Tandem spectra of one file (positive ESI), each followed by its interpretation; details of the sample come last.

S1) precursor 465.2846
strong (>30%): 85.029 [C4H5O2+] 267.210 [C20H27+] 285.220 [C20H29O+] 303.231 [C20H31O2+]
medium (5-30%): 81.070 [C6H9+] 93.070 [C7H9+] 95.085 [C7H11+] 99.045 [C5H7O2+] 107.086 [C8H11+] 109.101 [C8H13+] 119.085 [C9H11+] 121.101 [C9H13+] 127.039 [C6H7O3+] 133.101 [C10H13+] 135.117 [C10H15+] 137.060 [C8H9O2+] 145.049 [C6H9O4+] 145.101 [C11H13+] 147.117 [C11H15+] 157.101 [C12H13+] 161.132 [C12H17+] 171.117 [C13H15+] 173.132 [C13H17+] 183.116 [C14H15+] 185.132 [C14H17+] 187.148 [C14H19+] 197.132 [C15H17+] 211.148 [C16H19+] 225.163 [C17H21+] 227.178 [C17H23+] 239.179 [C18H23+] 241.194 [C18H25+] 255.211 [C19H27+] 288.144 337.142 429.266
-> Composition C26H41O7+; not identified further. Confidence 0.99. Retention time: 288 s.

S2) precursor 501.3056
strong (>30%): 263.199 267.211 [C20H27+] 285.221 303.231 [C20H31O2+] 321.242 [C20H33O3+]
medium (5-30%): 81.071 [C6H9+] 85.029 [C4H5O2+] 95.086 [C7H11+] 109.101 [C8H13+] 111.081 119.086 [C9H11+] 121.102 [C9H13+] 133.102 [C10H13+] 135.117 [C10H15+] 145.101 [C11H13+] 147.117 [C11H15+] 159.117 [C12H15+] 161.133 [C12H17+] 171.117 [C13H15+] 177.128 [C12H17O+] 187.148 [C14H19+] 199.149 [C15H19+] 225.164 [C17H21+] 227.179 [C17H23+] 239.180 [C18H23+] 241.195 [C18H25+] 243.211 [C18H27+] 245.189 [C17H25O+] 255.212 257.227 [C19H29+] 261.221 271.206 273.220 [C19H29O+] 283.205 291.231 321.277
-> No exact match. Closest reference: Dictamnoside D, CC(C)(O)C1CCC2(CO)C(O)CCC(C)(O)C2C1OC1OC(CO)C(O)C(O)C1O ([M+H-H2O]+ 433.2432), shifted by +68.0626 (+C5H8). 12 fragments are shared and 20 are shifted. That gives C26H45O9+. The link is tentative. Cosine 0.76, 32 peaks. Retention time: 289 s.

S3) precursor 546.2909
strong (>30%): 285.185 [C19H25O2+] 303.195 [C19H27O3+] 321.205 [C19H29O4+] 331.190 349.200 [C20H29O5+]
medium (5-30%): 225.163 [C17H21+] 243.174 [C17H23O+] 247.133 [C15H19O3+] 267.175 [C19H23O+] 271.169 [C18H23O2+] 273.184 [C18H25O2+] 275.199 [C18H27O2+] 289.180 [C18H25O3+] 295.169 [C20H23O2+] 313.179
weak (<5%): 56.900 95.032 143.084 145.102 183.117 215.106 217.120 229.124 233.117 243.136 257.190 301.179 305.759 337.109 337.143 452.448 469.291 477.662 508.276
-> C26H44NO11+; most likely C26H40O11 as [M+NH4]+. No structure assigned. Confidence 0.98. Retention time: 289 s.

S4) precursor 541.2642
strong (>30%): 283.169 [C19H23O2+] 301.179 [C19H25O3+] 311.163 329.174 [C20H25O4+] 361.200 [C21H29O5+] 379.211 [C21H31O6+]
medium (5-30%): 85.029 [C4H5O2+] 131.086 [C10H11+] 145.101 [C11H13+] 163.074 219.101 [C13H15O3+] 227.179 [C17H23+] 237.164 [C18H21+] 239.178 [C18H23+] 241.159 [C17H21O+] 255.174 [C18H23O+] 257.189 [C18H25O+] 265.158 [C19H21O+] 271.168 [C18H23O2+] 273.184 [C18H25O2+] 285.185 [C19H25O2+] 287.199 [C19H27O2+] 297.184 [C20H25O2+] 303.195 [C19H27O3+] 315.194 [C20H27O3+] 319.191 [C19H27O4+] 343.190 [C21H27O4+] 347.184 [C20H27O5+]
weak (<5%): 81.070 [C6H9+] 95.086 [C7H11+] 145.050 [C6H9O4+] 179.106 [C11H15O2+] 191.107 [C12H15O2+] 259.166 293.153 [C20H21O2+] 331.190 [C20H27O4+]
-> C27H41O11+; most likely C27H40O11 as [M+H]+. No structure assigned. Likely class: Prenol lipids. Confidence 0.95. Retention time: 292 s.

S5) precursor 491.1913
strong (>30%): 71.050 [C4H7O+] 85.029 [C4H5O2+] 129.055 [C6H9O3+]
medium (5-30%): 57.034 [C3H5O+] 75.045 [C3H7O2+] 83.050 [C5H7O+] 111.044 [C6H7O2+] 147.065 [C6H11O4+] 191.070 [C11H11O3+] 233.082 [C13H13O4+] 269.080 [C16H13O4+] 295.120 297.111 [C18H17O4+] 315.122 [C18H19O5+] 357.133 [C20H21O6+] 461.180 [C24H29O9+ (loss of CH2O)] 473.181 [C25H29O9+ (loss of H2O)]
weak (<5%): 73.029 87.044 [C4H7O2+] 99.044 101.060 137.059 [C8H9O2+] 149.060 151.038 179.070 190.063 205.049 275.092 277.107 [C15H17O5+] 283.096 314.114 327.121 343.116 399.142 [C22H23O7+ (loss of C3H8O3)] 443.169
-> Composition C25H31O10+; not identified further. Confidence 0.97. Retention time: 293 s.

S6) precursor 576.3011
strong (>30%): 329.174 361.200 379.211 [C21H31O6+]
medium (5-30%): 255.174 [C18H23O+] 283.169 [C19H23O2+] 301.179 [C19H25O3+] 303.195 [C19H27O3+] 311.163 [C20H23O3+] 315.194 [C20H27O3+] 319.190 [C19H27O4+] 333.205 [C20H29O4+] 343.190 347.185 541.263 [C27H41O11+ (loss of H2O + NH3)]
weak (<5%): 227.180 237.164 239.179 265.158 273.183 [C18H25O2+] 285.183 287.200 [C19H27O2+] 297.185 [C20H25O2+]
-> C27H46NO12+; most likely C27H42O12 as [M+NH4]+. No structure assigned. Confidence 0.99. Retention time: 294 s.

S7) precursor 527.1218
strong (>30%): 91.055 [C7H7+] 365.068 [C17H17O7S+]
medium (5-30%): 168.995 [C7H5O3S+] 257.011 [C10H9O6S+]
weak (<5%): 184.990
-> Level 4: C23H27O12S+. Retention time: 299 s.

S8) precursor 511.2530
strong (>30%): 239.178 [C18H23+] 267.174 [C19H23O+] 285.184 [C19H25O2+] 349.201 [C20H29O5+]
medium (5-30%): 81.070 [C6H9+] 95.049 [C6H7O+] 95.086 [C7H11+] 105.070 [C8H9+] 107.086 [C8H11+] 119.085 [C9H11+] 131.086 [C10H11+] 137.096 [C9H13O+] 145.101 [C11H13+] 147.116 [C11H15+] 157.101 [C12H13+] 159.116 [C12H15+] 175.111 [C12H15O+] 183.117 [C14H15+] 185.132 [C14H17+] 191.107 [C12H15O2+] 203.107 [C13H15O2+] 213.163 [C16H21+] 217.122 [C14H17O2+] 223.148 [C17H19+] 229.195 [C17H25+] 231.136 241.194 [C18H25+] 249.163 [C19H21+] 257.189 [C18H25O+] 269.185 273.186 [C18H25O2+] 295.169 303.194 [C19H27O3+] 313.179 [C20H25O3+] 331.188 337.167
-> C26H39O10+; most likely C26H38O10 as [M+H]+. No structure assigned. Confidence 0.92. Retention time: 300 s.

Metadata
Organism: Wollemia nobilis
MS platform: Orbitrap Fusion
Sample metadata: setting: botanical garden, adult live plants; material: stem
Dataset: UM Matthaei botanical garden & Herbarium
